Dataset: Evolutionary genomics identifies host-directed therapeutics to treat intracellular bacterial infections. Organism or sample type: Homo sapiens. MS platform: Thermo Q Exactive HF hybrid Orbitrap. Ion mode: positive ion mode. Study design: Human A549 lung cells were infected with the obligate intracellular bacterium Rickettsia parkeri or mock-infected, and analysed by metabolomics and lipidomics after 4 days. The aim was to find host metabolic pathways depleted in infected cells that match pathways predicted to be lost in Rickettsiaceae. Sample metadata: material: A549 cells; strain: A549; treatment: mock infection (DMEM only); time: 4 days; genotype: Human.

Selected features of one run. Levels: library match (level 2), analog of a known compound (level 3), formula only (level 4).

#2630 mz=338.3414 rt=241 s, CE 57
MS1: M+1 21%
strong (>30%): 338.3412 [C22H44NO+ (precursor)] 321.3156 [C22H41O+]
medium (5-30%): 69.0700 [C5H9+] 55.0545 [C4H7+] 57.0700 [C4H9+] 97.1011 [C7H13+] 303.3051 [C22H39+] 83.0855 [C6H11+] 67.0542 [C5H7+] 71.0855 [C5H11+] 81.0703 [C6H9+] 121.1016 [C9H13+] 111.1169 [C8H15+] 79.0544 [C6H7+] 282.1150
Result: The ion is C22H44NO+. (p = 1.00)

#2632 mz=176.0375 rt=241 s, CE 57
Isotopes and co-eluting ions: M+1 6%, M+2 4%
strong (>30%): 84.0444 [C4H6NO+] 176.0375 [C6H10NO3S+ (precursor)] 130.0321 [C5H8NOS+] 58.9952 [C2H3S+] 86.0059 [C3H4NS+] 112.0216 [C5H6NS+]
medium (5-30%): 148.0426 [C5H10NO2S+] 86.9899 [C3H3OS+] 105.0005 [C3H5O2S+] 87.0264 [C4H7S+] 85.0107 [C4H5S+] 72.0445 [C3H6NO+] 102.0372 [C4H8NS+] 158.0269 [C6H8NO2S+] 132.0113 [C4H6NO2S+] 72.0809 [C4H10N+] 159.0478 131.0159 [C5H7O2S+]
weak (<5%): 104.0163 [C3H6NOS+]
Result: The ion is C6H10NO3S+. Likely class: Carboxylic acids and derivatives. (p = 0.99).
Possible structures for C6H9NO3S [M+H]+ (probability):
- 27% 2-acetyl-1,3-thiazolidine-4-carboxylic acid, CC(=O)C1NC(C(=O)O)CS1
- 3% O=CCC1NC(C(=O)O)CS1 (in silico)
- 70% something else

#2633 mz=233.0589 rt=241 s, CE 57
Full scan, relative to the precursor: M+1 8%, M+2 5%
strong (>30%): 84.0444 [C4H6NO+] 205.0641 [C7H13N2O3S+] 85.0107 [C4H5S+] 102.0372 [C4H8NS+] 58.9952 [C2H3S+] 233.0589 [C8H13N2O4S+ (precursor)] 130.0322 [C5H8NOS+] 169.0605 [C7H9N2O3+]
medium (5-30%): 112.0216 [C5H6NS+] 102.0549 [C4H8NO2+] 114.0372 [C5H8NS+] 215.0486 [C8H11N2O3S+] 116.0163 [C4H6NOS+] 86.0059 [C3H4NS+] 56.0497 [C3H6N+] 76.0393 [C2H6NO2+] 188.0375 [C7H10NO3S+] 140.0158 [C6H6NOS+] 81.0573 187.0533 [C7H11N2O2S+] 76.0214 [C2H6NS+] 143.0273 [C5H7N2OS+]
weak (<5%): 80.0494 [C5H6N+] 86.9899 [C3H3OS+]
Result: The ion is C8H13N2O4S+. Likely class: Carboxylic acids and derivatives. (p = 0.98)

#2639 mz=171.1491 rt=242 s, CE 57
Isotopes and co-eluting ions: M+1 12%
strong (>30%): 171.1494 [C9H19N2O+ (precursor)] 72.0444 [C3H6NO+] 89.0709 [C3H9N2O+] 55.0545 [C4H7+]
medium (5-30%): 153.0744 83.0857 [C6H11+] 135.0634 70.0655 [C4H8N+] 71.0493 [C4H7O+]
weak (<5%): 104.8955 62.0730
Result: C9H19N2O+; most likely C9H18N2O as [M+H]+. No structure assigned. (p = 0.85).
Possible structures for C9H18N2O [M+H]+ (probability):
- 24% 3-Cyclohexyl-1,1-dimethylurea, CN(C)C(=O)NC1CCCCC1
- 76% something else

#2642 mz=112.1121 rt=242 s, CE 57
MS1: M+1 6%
strong (>30%): 112.1121 [C7H14N+ (precursor)] 95.0856 [C7H11+]
medium (5-30%): 67.0544 [C5H7+] 55.0545 [C4H7+] 93.0700
weak (<5%): 82.0651 [C5H8N+]
Result: The ion is C7H14N+. (p = 1.00)

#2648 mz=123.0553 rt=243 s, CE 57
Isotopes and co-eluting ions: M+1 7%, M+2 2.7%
strong (>30%): 123.0552 [C6H7N2O+ (precursor)] 80.0495 [C5H6N+]
medium (5-30%): 96.0443 [C5H6NO+]
weak (<5%): 53.0387 [C4H5+] 78.0339 [C5H4N+] 107.0604
Result: [M+H]+ of Nicotinamide (C6H6N2O); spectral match. c1(C(=N)O)cccnc1

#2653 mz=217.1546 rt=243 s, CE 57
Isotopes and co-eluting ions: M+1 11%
strong (>30%): 86.0964 [C5H12N+]
medium (5-30%): 134.8528 193.8900 104.0705 [C4H10NO2+] 217.1546 [C10H21N2O3+ (precursor)]
Result: C10H21N2O3+; most likely C10H20N2O3 as [M+H]+. No structure assigned. (p = 0.99).
Possible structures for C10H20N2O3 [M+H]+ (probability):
- 5% ethyl 2-[[(2S)-2-amino-4-methylpentanoyl]amino]acetate, CCOC(=O)CNC(=O)C(N)CC(C)C
- 3% COC(=O)C(C)NC(=O)C(N)CC(C)C
- 3% 4-[[(2S)-2-amino-4-methylpentanoyl]amino]butanoic acid, CC(C)CC(N)C(=O)NCCCC(=O)O (in silico)
- 89% something else

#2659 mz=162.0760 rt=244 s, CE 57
strong (>30%): 116.0706 [C5H10NO2+] 58.9952 58.0653 [C3H8N+]
medium (5-30%): 73.0286 [C3H5O2+] 145.0317 72.0443 [C3H6NO+] 70.0652 [C4H8N+] 86.9900 86.0964 99.0264 88.0759 [C4H10NO+] 73.0108 105.0003
weak (<5%): 113.0124 144.0659 [C6H10NO3+] 136.0746
Result: C6H12NO4+; most likely C6H11NO4 as [M+H]+. No structure assigned. Likely class: Carboxylic acids and derivatives. (p = 0.95)

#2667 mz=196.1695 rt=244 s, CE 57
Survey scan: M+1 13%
strong (>30%): 196.1695 [C12H22NO+ (precursor)]
medium (5-30%): 67.0543 [C5H7+] 55.0544 [C4H7+] 81.0699 [C6H9+] 95.0855 [C7H11+] 84.0444 [C4H6NO+]
weak (<5%): 79.0543 [C6H7+] 69.0699 [C5H9+] 91.0542 [C7H7+] 83.0854 [C6H11+] 93.0699 [C7H9+] 70.0653 [C4H8N+] 84.0806 [C5H10N+] 55.0179 [C3H3O+] 56.0496 [C3H6N+] 178.1589 [C12H20N+] 133.1009 [C10H13+] 53.0387 [C4H5+] 149.1326 [C11H17+] 105.0696 [C8H9+] 107.0853 [C8H11+] 119.0853 [C9H11+] 161.1325 [C12H17+] 97.0644 [C6H9O+]
Result: C12H22NO+; most likely C12H21NO as [M+H]+. No structure assigned. (p = 0.75).
Possible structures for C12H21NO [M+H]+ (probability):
- 16% 5-[(E)-oct-1-enyl]pyrrolidin-2-one, CCCCCCC=CC1CCC(=O)N1
- 84% something else

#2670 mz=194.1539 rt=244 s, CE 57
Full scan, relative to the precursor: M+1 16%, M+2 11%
strong (>30%): 194.1539 [C12H20NO+ (precursor)]
weak (<5%): 70.0652 [C4H8N+] 67.0544 [C5H7+] 81.0699 [C6H9+] 79.0543 [C6H7+] 98.0602 [C5H8NO+] 93.0698 [C7H9+] 84.0443 [C4H6NO+] 84.0808 [C5H10N+] 91.0541 [C7H7+] 55.0545 [C4H7+] 95.0854 [C7H11+] 55.0181 [C3H3O+] 105.0696 [C8H9+] 56.0497 [C3H6N+] 82.0648 [C5H8N+] 95.0489 [C6H7O+] 98.0966 [C6H12N+] 69.0699 [C5H9+] 53.0388 [C4H5+] 120.0809 [C8H10N+] 96.0807 [C6H10N+] 135.1173 [C10H15+] 176.1419 183.1798
Result: C12H20NO+; most likely C12H19NO as [M+H]+. No structure assigned. (p = 0.86).
Possible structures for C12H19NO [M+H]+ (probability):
- 15% 1-azatricyclo[7.3.1.05,13]tridecan-2-one, O=C1CCC2CCCC3CCCN1C32
- 6% 4-methyl-9-azatricyclo[7.3.0.03,5]dodecan-8-one, CC1C2CCC(=O)N3CCCC3CC12
- 5% C=CCC1CCCC(=O)N2CCCC12
- 74% something else

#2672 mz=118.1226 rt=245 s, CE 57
strong (>30%): 86.0964 [C5H12N+] 95.0491 53.0388 [C4H5+]
medium (5-30%): 118.1227 [C6H16NO+ (precursor)] 72.0809 [C4H10N+] 105.0448 77.0386 58.0654 [C3H8N+] 51.0233 101.1199 100.1120 [C6H14N+]
weak (<5%): 55.0544 [C4H7+] 59.0731
Result: The ion is C6H16NO+. (p = 0.99).
Possible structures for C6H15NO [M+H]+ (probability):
- 21% N,N-diethylethanamine oxide, CC[N+]([O-])(CC)CC
- 79% something else

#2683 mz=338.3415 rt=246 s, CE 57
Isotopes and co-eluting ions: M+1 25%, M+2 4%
strong (>30%): 338.3416 [C22H44NO+ (precursor)] 83.0853 [C6H11+] 55.0544 [C4H7+] 69.0699 [C5H9+]
medium (5-30%): 57.0700 [C4H9+] 321.3146 [C22H41O+] 97.1009 [C7H13+] 303.3045 [C22H39+] 95.0855 [C7H11+] 81.0697 [C6H9+] 85.1014 [C6H13+] 89.9140 137.0147 233.0549 93.0699 [C7H9+] 116.1256 67.0545 [C5H7+] 57.9224
Result: The ion is C22H44NO+. (p = 1.00)
